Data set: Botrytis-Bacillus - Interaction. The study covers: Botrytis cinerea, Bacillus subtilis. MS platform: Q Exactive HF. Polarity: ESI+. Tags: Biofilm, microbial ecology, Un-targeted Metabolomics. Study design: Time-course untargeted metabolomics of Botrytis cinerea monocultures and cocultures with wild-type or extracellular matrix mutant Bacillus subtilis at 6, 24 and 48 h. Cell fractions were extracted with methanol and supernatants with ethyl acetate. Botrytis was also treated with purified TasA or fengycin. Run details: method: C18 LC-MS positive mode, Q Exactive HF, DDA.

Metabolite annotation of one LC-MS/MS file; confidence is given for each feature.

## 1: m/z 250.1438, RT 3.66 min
'120.0810' '100' "C8H10N+ (loss of C6H10O3)"
'166.0860' '43' "C9H12NO2+ (loss of C5H8O)"
'81.0340' '36' "C5H5O+ (loss of C9H15NO2)"
'57.0706' '16' "C4H9+ (loss of C10H11NO3)"
'72.0815' '14' "C4H10N+ (loss of C10H10O3)"
'194.0968' '12'
'222.0912' '12'
'105.0703' '9' "C8H9+ (loss of C6H11NO3)"
'85.0652' '7' "C5H9O+ (loss of C9H11NO2)"
'204.1029' '6' "C12H14NO2+ (loss of C2H6O)"
-> The ion is C14H20NO3+. Likely class: Carboxylic acids and derivatives.

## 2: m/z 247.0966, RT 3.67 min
'159.0806' '100' "C11H11O+ (loss of C3H4O3)"
'124.0871' '65'
'143.0856' '43' "C11H11+ (loss of C3H4O4)"
'229.0855' '36' "C14H13O3+ (loss of H2O)"
'119.0857' '20' "C9H11+ (loss of C5H4O4)"
'203.0704' '20' "C12H11O3+ (loss of C2H4O)"
'173.0964' '19' "C12H13O+ (loss of C2H2O3)"
'185.0957' '18' "C13H13O+ (loss of CH2O3)"
'201.0903' '17'
'247.0945' '15' "C14H15O4+ precursor"
'147.0807' '15' "C10H11O+ (loss of C4H4O3)"
'57.0342' '14' "C3H5O+ (loss of C11H10O3)"
'142.0776' '12' "C11H10+•"
'157.1016' '12' "C12H13+ (loss of C2H2O4)"
-> The ion is C14H15O4+.
Possible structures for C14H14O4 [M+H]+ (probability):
Cc1c2c(cc3c1C(=O)C(C)(O)C3)C(=O)OCC2 (0.08)
7-hydroxy-4,8-dimethyl-6-propanoylchromen-2-one, CCC(=O)c1cc2c(C)cc(=O)oc2c(C)c1O (0.03)
not listed (0.89)

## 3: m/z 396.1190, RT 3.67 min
'263.0815' '100' "C16H11N2O2+ (loss of C4H7NO4)"
'309.0866' '52' "C17H13N2O4+ (loss of C3H5NO2)"
'281.0919' '38' "C16H13N2O3+ (loss of C4H5NO3)"
'396.1193' '8' "C20H18N3O6+ precursor"
'206.0836' '8'
'222.0511' '8' "C9H8N3O4+ (loss of C11H10O2)"
'263.1125' '7'
'312.2224' '4'
-> Ion C20H18N3O6+, likely [M+H]+ of C20H17N3O6; structure open.
Possible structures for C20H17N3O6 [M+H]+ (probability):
O=C(NC(CO)C(=O)O)c1cc2c([nH]c3ccccc32)c(-c2ccc(CO)o2)n1 (in silico) (0.20)
not listed (0.80)

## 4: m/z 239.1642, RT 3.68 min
'121.1015' '100' "C9H13+ (loss of C5H10O3)"
'69.0702' '81' "C5H9+ (loss of C9H14O3)"
'137.1323' '72' "C10H17+ (loss of C4H6O3)"
'179.1423' '69'
'133.1010' '67' "C10H13+ (loss of C4H10O3)"
'95.0854' '63' "C7H11+ (loss of C7H12O3)"
'169.0760' '63'
'175.1483' '61' "C13H19+ (loss of CH2O2 + H2O)"
'239.1636' '58' "C14H23O3+ precursor"
'119.0855' '52' "C9H11+ (loss of C5H12O3)"
'81.0703' '52' "C6H9+ (loss of C8H14O3)"
'123.0803' '51' "C8H11O+ (loss of C6H12O2)"
'147.1167' '48' "C11H15+ (loss of C3H8O3)"
'111.0810' '45' "C7H11O+ (loss of C7H12O2)"
-> Ion C14H23O3+, likely [M+H]+ of C14H22O3; structure open.

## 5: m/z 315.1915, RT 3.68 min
'86.0969' '100' "C5H12N+"
'132.1020' '30' "C6H14NO2+ (loss of C9H13NO3)"
'156.1020' '19' "C8H14NO2+ (loss of C7H13NO3)"
'69.0705' '5' "C5H9+"
-> Ion C15H27N2O5+, likely [M+H]+ of C15H26N2O5; structure open. Likely class: Carboxylic acids and derivatives.

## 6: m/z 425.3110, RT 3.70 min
'59.0499' '100' "C3H7O+"
'117.0910' '11' "C6H13O2+"
'57.0341' '5' "C3H5O+"
-> C21H44O8, seen as [M+H]+; assigned to PPG (7), CC(O)COC(C)COC(C)COC(C)COC(C)COC(C)COC(C)CO. Likely class: Organooxygen compounds.
Possible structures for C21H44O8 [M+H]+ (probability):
PPG (7), CC(O)COC(C)COC(C)COC(C)COC(C)COC(C)COC(C)CO (0.96)
not listed (0.04)

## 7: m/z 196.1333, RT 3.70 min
'196.1331' '100' "C11H18NO2+ precursor"
'126.0550' '68' "C6H8NO2+ (loss of C5H10)"
'108.0447' '52' "C6H6NO+ (loss of C5H12O)"
'110.0603' '24' "C6H8NO+ (loss of C5H10O)"
'138.1277' '18' "C9H16N+ (loss of C2H2O2)"
'71.0861' '15' "C5H11+ (loss of C6H7NO2)"
'150.1277' '14' "C10H16N+ (loss of CH2O2)"
'94.0655' '13' "C6H8N+ (loss of C5H10O2)"
'122.0601' '11' "C7H8NO+ (loss of C4H10O)"
'82.0656' '5' "C5H8N+ (loss of C6H10O2)"
'148.1120' '5' "C10H14N+ (loss of CH4O2)"
'80.0500' '4' "C5H6N+ (loss of C6H12O2)"
'68.0501' '3' "C4H6N+ (loss of C7H12O2)"
'178.1228' '3' "C11H16NO+ (loss of H2O)"
-> The ion is C11H18NO2+.

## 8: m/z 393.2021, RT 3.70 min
'120.0810' '100' "C8H10N+"
'86.0969' '44' "C5H12N+"
'234.1127' '10' "C13H16NO3+ (loss of C7H13NO3)"
'200.1277' '9' "C10H18NO3+ (loss of C10H11NO3)"
'115.0390' '9' "C5H7O3+"
'221.7578' '7'
'216.1006' '6'
'132.1018' '5' "C6H14NO2+"
-> Ion C20H29N2O6+, likely [M+H]+ of C20H28N2O6; structure open. Likely class: Carboxylic acids and derivatives.
Possible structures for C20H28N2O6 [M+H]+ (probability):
CC(C)CC(NC(=O)C(Cc1ccccc1)NC(=O)CCCC(=O)O)C(=O)O (in silico) (0.16)
not listed (0.84)

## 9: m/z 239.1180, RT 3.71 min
'239.1179' '100' "C15H15N2O+ precursor"
'169.0759' '19' "C11H9N2+ (loss of C4H6O)"
'237.1019' '12'
'211.1232' '11' "C14H15N2+ (loss of CO)"
'130.0655' '10' "C9H8N+ (loss of C6H7NO)"
'194.0966' '9' "C14H12N+ (loss of CH3NO)"
'182.0826' '7'
'172.0751' '6' "C11H10NO+ (loss of C4H5N)"
'219.0724' '5'
'95.0861' '5' "C7H11+ (loss of C8H4N2O)"
'219.0459' '4'
'144.0806' '4' "C10H10N+ (loss of C5H5NO)"
'222.0921' '4' "C15H12NO+ (loss of NH3)"
'196.0763' '3' "C13H10NO+ (loss of C2H5N)"
-> Ion C15H15N2O+, likely [M+H]+ of C15H14N2O; structure open.

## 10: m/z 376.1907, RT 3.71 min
'256.1331' '100' "C16H18NO2+ (loss of C8H8O)"
'121.0650' '79' "C8H9O+"
'228.1383' '47' "C15H18NO+ (loss of C9H8O2)"
'220.2472' '10'
'93.0702' '6' "C7H9+"
'376.1892' '5' "C24H26NO3+ precursor"
'256.1637' '4'
'132.0807' '4' "C9H10N+"
-> Ion formula probably C24H26NO3+.

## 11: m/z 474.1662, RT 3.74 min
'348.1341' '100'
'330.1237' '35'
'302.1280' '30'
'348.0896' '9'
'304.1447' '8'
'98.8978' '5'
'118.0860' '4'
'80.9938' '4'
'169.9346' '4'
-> No confident match or formula.

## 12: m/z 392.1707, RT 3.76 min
'189.0546' '100' "C11H9O3+"
'261.0753' '27' "C14H13O5+ (loss of C6H13NO2)"
'143.0493' '21' "C10H7O+"
'73.0290' '16' "C3H5O2+"
'169.0649' '12' "C12H9O+"
'201.0543' '12' "C12H9O3+ (loss of C8H17NO4)"
'197.0594' '10' "C13H9O2+ (loss of C7H17NO5)"
'120.0808' '10' "C8H10N+"
'179.0812' '9'
'141.0698' '9' "C11H9+"
'105.0338' '9' "C7H5O+"
'157.0652' '8' "C11H9O+"
'215.0698' '8' "C13H11O3+ (loss of C7H15NO4)"
'173.0605' '8' "C11H9O2+"
-> The ion is C20H26NO7+.

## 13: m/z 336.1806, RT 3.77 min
'120.0810' '100' "C8H10N+"
'272.1642' '17' "C17H22NO2+ (loss of CH2O2 + H2O)"
'166.0863' '15' "C9H12NO2+ (loss of C9H14O3)"
'97.1016' '6' "C7H13+"
'125.0962' '5' "C8H13O+"
-> Ion C18H26NO5+, likely [M+H]+ of C18H25NO5; structure open. Likely class: Carboxylic acids and derivatives.
Possible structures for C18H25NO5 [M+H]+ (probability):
9-[[(1S)-1-carboxy-2-phenylethyl]amino]-9-oxononanoic acid, O=C(O)CCCCCCCC(=O)NC(Cc1ccccc1)C(=O)O (in silico) (0.21)
not listed (0.79)

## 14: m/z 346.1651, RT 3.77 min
'256.1332' '100' "C16H18NO2+ (loss of C3H6O3)"
'268.1333' '68' "C17H18NO2+ (loss of C2H6O3)"
'286.1441' '44' "C17H20NO3+ (loss of C2H4O2)"
'240.1384' '38' "C16H18NO+ (loss of C3H6O4)"
'210.1281' '33' "C15H16N+ (loss of C4H8O5)"
'282.1482' '32'
'168.0810' '27' "C12H10N+ (loss of C7H14O5)"
'103.0395' '24' "C4H7O3+"
'300.1589' '24'
'244.1333' '22' "C15H18NO2+ (loss of C4H6O3)"
'346.1643' '21' "C19H24NO5+ precursor"
'155.0732' '17' "C11H9N+•"
'156.0809' '15' "C11H10N+ (loss of C8H14O5)"
'310.1430' '13'
-> Ion C19H24NO5+, likely [M+H]+ of C19H23NO5; structure open.

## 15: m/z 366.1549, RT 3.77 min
'194.1176' '100' "C11H16NO2+ (loss of C7H8O5)"
'240.1229' '52' "C12H18NO4+ (loss of C6H6O3)"
'105.0703' '18' "C8H9+"
'320.1496' '15' "C17H22NO5+ (loss of CH2O2)"
'103.0392' '9' "C4H7O3+"
'264.1375' '6'
'306.1485' '5'
-> Ion C18H24NO7+, likely [M+H]+ of C18H23NO7; structure open. Likely class: Carboxylic acids and derivatives.

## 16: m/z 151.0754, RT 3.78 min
'107.0859' '100' "C8H11+ (loss of CO2)"
'105.0703' '13' "C8H9+ (loss of CH2O2)"
'91.0547' '12' "C7H7+ (loss of C2H4O2)"
'109.0651' '9' "C7H9O+ (loss of C2H2O)"
'151.0754' '8' "C9H11O2+ precursor"
'133.0651' '6' "C9H9O+ (loss of H2O)"
'79.0549' '4' "C6H7+ (loss of C3H4O2)"
-> Ion C9H11O2+, likely [M+H]+ of C9H10O2; structure open. Likely class: Benzene and substituted derivatives.
Possible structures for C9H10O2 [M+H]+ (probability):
3,4-Dimethylbenzoic acid, Cc1ccc(C(=O)O)cc1C (0.23)
Hydrocinnamic acid, O=C(O)CCc1ccccc1 (0.09)
3,5-dimethylbenzoic acid, Cc1cc(C)cc(C(=O)O)c1 (0.08)
2,3-dimethylbenzoic acid, Cc1cccc(C(=O)O)c1C (0.07)
2,4-dimethylbenzoic acid, Cc1ccc(C(=O)O)c(C)c1 (0.05)
not listed (0.48)

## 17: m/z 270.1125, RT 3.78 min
'182.0965' '100' "C13H12N+ (loss of C3H4O3)"
'210.0913' '33' "C14H12NO+ (loss of C2H4O2)"
'242.1175' '33' "C15H16NO2+ (loss of CO)"
'165.0698' '11' "C13H9+ (loss of C3H7NO3)"
'180.0808' '6' "C13H10N+ (loss of C3H6O3)"
-> Ion C16H16NO3+, likely [M+H]+ of C16H15NO3; structure open.

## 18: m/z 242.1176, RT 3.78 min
'182.0964' '100' "C13H12N+ (loss of C2H4O2)"
'242.1174' '35' "C15H16NO2+ precursor"
'165.0698' '11' "C13H9+ (loss of C2H7NO2)"
'180.0806' '6' "C13H10N+ (loss of C2H6O2)"
-> Ion C15H16NO2+, likely [M+H]+ of C15H15NO2; structure open.

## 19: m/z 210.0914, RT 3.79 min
'210.0914' '100' "C14H12NO+ precursor"
'165.0699' '30' "C13H9+ (loss of CH3NO)"
'182.0966' '29' "C13H12N+ (loss of CO)"
'167.0730' '14' "C12H9N+•"
'115.0544' '11' "C9H7+ (loss of C5H5NO)"
'156.1020' '7'
'181.0882' '5' "C13H11N+•"
'208.0757' '5'
'180.0807' '5' "C13H10N+ (loss of CH2O)"
'72.0815' '3'
'192.0812' '2' "C14H10N+ (loss of H2O)"
'141.0700' '2' "C11H9+ (loss of C3H3NO)"
'193.0652' '2' "C14H9O+ (loss of NH3)"
'111.0805' '2'
-> The ion is C14H12NO+.

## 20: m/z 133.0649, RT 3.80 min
'105.0702' '100' "C8H9+ (loss of CO)"
'133.0648' '73' "C9H9O+ precursor"
'88.0220' '53'
'123.0807' '23'
'79.0548' '20' "C6H7+ (loss of C3H2O)"
'91.0546' '9' "C7H7+ (loss of C2H2O)"
'103.0546' '8' "C8H7+ (loss of CH2O)"
-> The ion is C9H9O+.

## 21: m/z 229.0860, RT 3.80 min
'201.0911' '100' "C13H13O2+ (loss of CO)"
'159.0806' '23' "C11H11O+ (loss of C3H2O2)"
'229.0854' '18' "C14H13O3+ precursor"
'173.0962' '17' "C12H13O+ (loss of C2O2)"
'183.0807' '10' "C13H11O+ (loss of CH2O2)"
'142.0777' '9'
'157.1016' '8' "C12H13+ (loss of C2O3)"
'158.0725' '8'
'145.1013' '7' "C11H13+ (loss of C3O3)"
'155.0853' '6' "C12H11+ (loss of C2H2O3)"
'185.0959' '5' "C13H13O+ (loss of CO2)"
'129.0697' '4' "C10H9+ (loss of C4H4O3)"
-> The ion is C14H13O3+.
Possible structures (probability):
trioxsalen, Cc1cc2cc3c(C)cc(=O)oc3c(C)c2o1 as [M+H]+ (0.27)
CC12CCCC(C=O)=C1C(=O)OC2c1ccoc1 as [M+H-H2O]+ (0.08)
Cc1c2c(cc3c1C(=O)C(C)(O)C3)COC(=O)C2 as [M+H-H2O]+ (0.06)
Cc1c2c(cc3c1C(=O)C(C)(O)C3)C(=O)OCC2 as [M+H-H2O]+ (0.04)
not listed (0.55)

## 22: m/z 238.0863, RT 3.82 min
'210.0914' '100' "C14H12NO+ (loss of CO)"
'182.0966' '13' "C13H12N+ (loss of C2O2)"
'165.0699' '12' "C13H9+ (loss of C2H3NO2)"
'167.0728' '5'
'196.1333' '5'
'115.0544' '4' "C9H7+ (loss of C6H5NO2)"
-> The ion is C15H12NO2+.

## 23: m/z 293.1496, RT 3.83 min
'162.0550' '100' "C9H8NO2+ (loss of C6H13NO2)"
'134.0601' '98' "C8H8NO+ (loss of C7H13NO3)"
'247.1443' '95' "C14H19N2O2+ (loss of CH2O2)"
'219.1493' '37' "C13H19N2O+ (loss of C2H2O3)"
'163.0869' '28' "C9H11N2O+ (loss of C6H10O3)"
'112.1124' '25' "C7H14N+ (loss of C8H7NO4)"
'191.0818' '19' "C10H11N2O2+ (loss of C5H10O2)"
'179.0813' '15' "C9H11N2O2+ (loss of C6H10O2)"
'106.0655' '12' "C7H8N+ (loss of C8H13NO4)"
'69.0706' '12' "C5H9+"
'275.2003' '8'
'81.0705' '8' "C6H9+"
'122.0599' '7' "C7H8NO+ (loss of C8H13NO3)"
'95.0858' '7' "C7H11+ (loss of C8H10N2O4)"
-> Ion C15H21N2O4+, likely [M+H]+ of C15H20N2O4; structure open. Likely class: Carboxylic acids and derivatives.

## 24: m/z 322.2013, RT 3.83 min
'120.0810' '100' "C8H10N+"
'166.0863' '55' "C9H12NO2+ (loss of C9H16O2)"
'299.0626' '12'
'218.9138' '12'
'218.8868' '8'
'69.0704' '5' "C5H9+"
'121.1013' '4' "C9H13+"
-> Ion C18H28NO4+, likely [M+H]+ of C18H27NO4; structure open. Likely class: Carboxylic acids and derivatives.

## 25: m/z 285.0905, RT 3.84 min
'172.0063' '100' "C6H6NO3S+ (loss of C6H11NO)"
'239.0848' '49' "C11H15N2O2S+ (loss of CH2O2)"
'183.0222' '38' "C7H7N2O2S+ (loss of C5H10O2)"
'171.0226' '23' "C6H7N2O2S+ (loss of C6H10O2)"
'69.0705' '19' "C5H9+"
'107.0857' '6' "C8H11+ (loss of C4H6N2O4S)"
'63.0005' '6'
'160.9757' '5'
'197.0379' '5' "C8H9N2O2S+ (loss of C4H8O2)"
'98.9849' '4'
-> Ion C12H17N2O4S+, likely [M+H]+ of C12H16N2O4S; structure open. Likely class: Carboxylic acids and derivatives.

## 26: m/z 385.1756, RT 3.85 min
'226.0861' '100' "C14H12NO2+ (loss of C7H13NO3)"
'339.1694' '72'
'198.0909' '63' "C13H12NO+ (loss of C8H13NO4)"
'217.9402' '49'
'204.1386' '28' "C13H18NO+ (loss of C8H7NO4)"
'148.1120' '28' "C10H14N+"
'176.1065' '27' "C11H14NO+"
'311.1742' '23'
'132.0445' '22' "C8H6NO+"
'107.0495' '20' "C7H7O+"
'254.0813' '19' "C15H12NO3+ (loss of C6H13NO2)"
'205.1335' '16' "C12H17N2O+ (loss of C9H8O4)"
'228.0846' '15'
'256.0789' '15'
-> Ion C21H25N2O5+, likely [M+H]+ of C21H24N2O5; structure open.

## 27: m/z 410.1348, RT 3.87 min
'263.0814' '100' "C16H11N2O2+ (loss of C5H9NO4)"
'309.0869' '55' "C17H13N2O4+ (loss of C4H7NO2)"
'281.0919' '39' "C16H13N2O3+ (loss of C5H7NO3)"
'392.1239' '12' "C21H18N3O5+ (loss of H2O)"
'410.1350' '8' "C21H20N3O6+ precursor"
-> Ion C21H20N3O6+, likely [M+H]+ of C21H19N3O6; structure open.
Possible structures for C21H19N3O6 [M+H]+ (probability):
CC(O)C(NC(=O)c1cc2c([nH]c3ccccc32)c(-c2ccc(CO)o2)n1)C(=O)O (in silico) (0.16)
not listed (0.84)

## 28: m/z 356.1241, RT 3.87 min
'227.0814' '100' "C13H11N2O2+ (loss of C5H7NO3)"
'255.0765' '78' "C14H11N2O3+ (loss of C4H7NO2)"
'338.1107' '13'
'181.0758' '6' "C12H9N2+ (loss of C6H9NO5)"
-> Ion C18H18N3O5+, likely [M+H]+ of C18H17N3O5; structure open.
Possible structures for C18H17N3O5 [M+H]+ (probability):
CC(=O)c1nc(C(=O)NC(C(=O)O)C(C)O)cc2c1[nH]c1ccccc12 (in silico) (0.21)
not listed (0.79)

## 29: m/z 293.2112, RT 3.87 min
'275.2004' '100' "C18H27O2+ (loss of H2O)"
'81.0704' '80' "C6H9+"
'107.0858' '80' "C8H11+ (loss of C10H18O3)"
'67.0548' '56' "C5H7+"
'95.0860' '55' "C7H11+ (loss of C11H18O3)"
'247.1444' '44'
'93.0704' '44' "C7H9+"
'162.0549' '43'
'105.0701' '42' "C8H9+ (loss of C10H20O3)"
'79.0548' '41' "C6H7+"
'119.0858' '41' "C9H11+ (loss of C9H18O3)"
'133.1014' '41' "C10H13+ (loss of C8H16O3)"
'69.0705' '40' "C5H9+"
'97.1015' '37' "C7H13+ (loss of C11H16O3)"
-> The ion is C18H29O3+. Likely class: Fatty Acyls.

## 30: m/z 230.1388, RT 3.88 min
'105.0702' '100' "C8H9+ (loss of C3H11NO4)"
'184.1124' '50'
'212.1072' '45'
'72.0814' '29' "C4H10N+ (loss of C7H10O4)"
'172.1119' '23'
'109.1014' '21' "C8H13+ (loss of C3H7NO4)"
'86.0969' '20' "C5H12N+ (loss of C6H8O4)"
'57.0706' '19' "C4H9+ (loss of C7H11NO4)"
'76.0399' '18' "C2H6NO2+ (loss of C9H14O2)"
'67.0549' '16' "C5H7+ (loss of C6H13NO4)"
'117.0700' '11' "C9H9+ (loss of C2H11NO4)"
'184.0758' '9'
'212.0729' '9'
'173.1173' '8'
-> Ion C11H20NO4+, likely [M+H]+ of C11H19NO4; structure open. Likely class: Carboxylic acids and derivatives.
